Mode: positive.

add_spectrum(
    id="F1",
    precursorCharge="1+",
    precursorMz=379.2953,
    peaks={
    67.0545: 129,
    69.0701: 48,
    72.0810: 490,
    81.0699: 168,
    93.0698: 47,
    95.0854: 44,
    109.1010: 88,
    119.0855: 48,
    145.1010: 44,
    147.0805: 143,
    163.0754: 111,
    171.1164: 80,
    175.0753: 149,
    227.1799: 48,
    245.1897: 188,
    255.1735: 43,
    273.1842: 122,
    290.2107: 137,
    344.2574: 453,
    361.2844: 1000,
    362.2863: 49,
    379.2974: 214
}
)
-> C22H39N2O3+; most likely C22H38N2O3 as [M+H]+. No structure assigned. Observed at 4.6 min.

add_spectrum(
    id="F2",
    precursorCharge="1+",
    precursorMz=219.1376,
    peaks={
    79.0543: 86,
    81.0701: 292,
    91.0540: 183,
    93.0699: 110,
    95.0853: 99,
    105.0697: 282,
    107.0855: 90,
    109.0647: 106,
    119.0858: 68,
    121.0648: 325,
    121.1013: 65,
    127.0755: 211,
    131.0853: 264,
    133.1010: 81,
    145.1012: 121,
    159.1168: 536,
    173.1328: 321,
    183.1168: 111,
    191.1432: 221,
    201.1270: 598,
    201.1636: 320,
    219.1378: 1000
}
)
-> Ion formula C14H19O2+; adduct and structure open. Observed at 4.6 min.

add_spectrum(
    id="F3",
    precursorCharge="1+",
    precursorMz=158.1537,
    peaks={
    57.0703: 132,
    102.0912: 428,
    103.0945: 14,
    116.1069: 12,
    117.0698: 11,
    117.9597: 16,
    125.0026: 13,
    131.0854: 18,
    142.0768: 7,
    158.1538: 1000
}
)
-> C9H20NO+; most likely C9H19NO as [M+H]+. No structure assigned. Observed at 4.6 min.

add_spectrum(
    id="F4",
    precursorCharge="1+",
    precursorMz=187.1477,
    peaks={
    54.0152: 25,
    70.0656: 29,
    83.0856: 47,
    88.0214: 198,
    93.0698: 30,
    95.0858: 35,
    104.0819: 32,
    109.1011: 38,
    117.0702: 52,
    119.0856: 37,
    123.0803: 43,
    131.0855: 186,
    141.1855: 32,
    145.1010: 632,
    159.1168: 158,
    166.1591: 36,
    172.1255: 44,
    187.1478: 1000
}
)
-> Ion formula C14H19+; adduct and structure open. Observed at 4.7 min.

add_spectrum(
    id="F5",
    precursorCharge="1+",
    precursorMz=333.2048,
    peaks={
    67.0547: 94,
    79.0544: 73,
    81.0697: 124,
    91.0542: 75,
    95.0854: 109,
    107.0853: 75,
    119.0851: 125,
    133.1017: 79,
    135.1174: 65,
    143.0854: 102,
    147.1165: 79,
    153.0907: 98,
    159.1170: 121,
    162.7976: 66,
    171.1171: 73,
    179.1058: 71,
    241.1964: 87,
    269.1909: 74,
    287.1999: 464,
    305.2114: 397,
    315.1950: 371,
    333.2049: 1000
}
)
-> Ion formula C20H29O4+; adduct and structure open. Observed at 4.7 min.

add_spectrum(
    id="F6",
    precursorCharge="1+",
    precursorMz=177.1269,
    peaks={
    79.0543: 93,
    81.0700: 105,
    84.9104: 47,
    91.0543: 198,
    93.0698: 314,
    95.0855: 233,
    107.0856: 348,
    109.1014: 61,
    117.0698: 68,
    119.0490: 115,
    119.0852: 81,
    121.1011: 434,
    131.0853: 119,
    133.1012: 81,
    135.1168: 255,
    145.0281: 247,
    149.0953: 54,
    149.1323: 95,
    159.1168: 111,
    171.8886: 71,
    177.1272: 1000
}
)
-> Ion formula C12H17O+; adduct and structure open. Observed at 4.7 min.

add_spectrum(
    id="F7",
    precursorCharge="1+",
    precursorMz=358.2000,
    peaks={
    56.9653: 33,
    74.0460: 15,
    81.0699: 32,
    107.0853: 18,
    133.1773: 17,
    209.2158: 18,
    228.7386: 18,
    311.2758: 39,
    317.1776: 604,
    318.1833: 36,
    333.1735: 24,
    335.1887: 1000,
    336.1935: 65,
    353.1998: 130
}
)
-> Not annotated. Observed at 4.8 min.

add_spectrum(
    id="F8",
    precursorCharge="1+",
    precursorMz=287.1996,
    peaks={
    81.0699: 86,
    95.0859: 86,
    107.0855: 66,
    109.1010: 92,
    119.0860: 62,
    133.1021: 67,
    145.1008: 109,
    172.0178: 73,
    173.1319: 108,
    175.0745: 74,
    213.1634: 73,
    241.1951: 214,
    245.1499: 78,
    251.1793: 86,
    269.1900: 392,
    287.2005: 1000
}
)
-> Ion formula C19H27O2+; adduct and structure open. Observed at 4.8 min.

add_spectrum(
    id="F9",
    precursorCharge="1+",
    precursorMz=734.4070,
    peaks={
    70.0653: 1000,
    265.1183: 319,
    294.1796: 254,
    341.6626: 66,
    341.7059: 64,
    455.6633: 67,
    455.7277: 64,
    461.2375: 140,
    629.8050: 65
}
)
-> Unknown. Observed at 4.8 min.

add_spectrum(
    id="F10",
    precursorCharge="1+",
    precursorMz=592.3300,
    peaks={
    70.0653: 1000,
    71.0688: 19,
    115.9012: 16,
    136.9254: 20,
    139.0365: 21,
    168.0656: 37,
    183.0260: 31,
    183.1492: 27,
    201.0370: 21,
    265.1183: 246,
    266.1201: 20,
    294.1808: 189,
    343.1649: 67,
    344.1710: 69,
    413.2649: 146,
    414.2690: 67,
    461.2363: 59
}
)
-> No confident match or formula. Observed at 4.8 min.

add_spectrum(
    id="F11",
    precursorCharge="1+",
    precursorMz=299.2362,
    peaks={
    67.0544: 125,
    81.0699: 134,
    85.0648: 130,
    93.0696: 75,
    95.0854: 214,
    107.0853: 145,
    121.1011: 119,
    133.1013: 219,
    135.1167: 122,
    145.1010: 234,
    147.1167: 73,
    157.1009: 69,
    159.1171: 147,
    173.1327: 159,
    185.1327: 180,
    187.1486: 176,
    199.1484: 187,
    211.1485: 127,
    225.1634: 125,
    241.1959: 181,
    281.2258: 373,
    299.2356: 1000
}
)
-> Ion formula C21H31O+; adduct and structure open. Likely class: Steroids and steroid derivatives. Observed at 4.8 min.

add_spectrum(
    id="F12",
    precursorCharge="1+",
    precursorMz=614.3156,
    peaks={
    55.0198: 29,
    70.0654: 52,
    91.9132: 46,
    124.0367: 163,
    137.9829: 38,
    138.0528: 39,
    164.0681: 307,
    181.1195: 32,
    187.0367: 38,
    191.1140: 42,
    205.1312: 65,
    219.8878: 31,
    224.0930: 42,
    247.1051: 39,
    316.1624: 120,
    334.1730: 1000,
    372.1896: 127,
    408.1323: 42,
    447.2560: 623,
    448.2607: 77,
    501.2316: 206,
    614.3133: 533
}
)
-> No annotation. Observed at 4.8 min.

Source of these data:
Organism: Mus musculus
Mass spectrometer: Q Exactive
Study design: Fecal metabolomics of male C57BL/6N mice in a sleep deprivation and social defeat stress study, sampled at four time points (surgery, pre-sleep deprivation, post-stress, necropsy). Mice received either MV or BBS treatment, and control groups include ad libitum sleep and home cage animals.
Sample metadata: material: stool; sleep: sleep deprivation; strain: C57BL/6N; time: post stress; latitude and longitude as deposited: 42.06 N, 87.67 W; extract: methanol-water (1:1); method: C18 reverse phase, positive mode, Q Exactive; treatment: BBS (control)
Data set: ONR Primary - Stool
Repository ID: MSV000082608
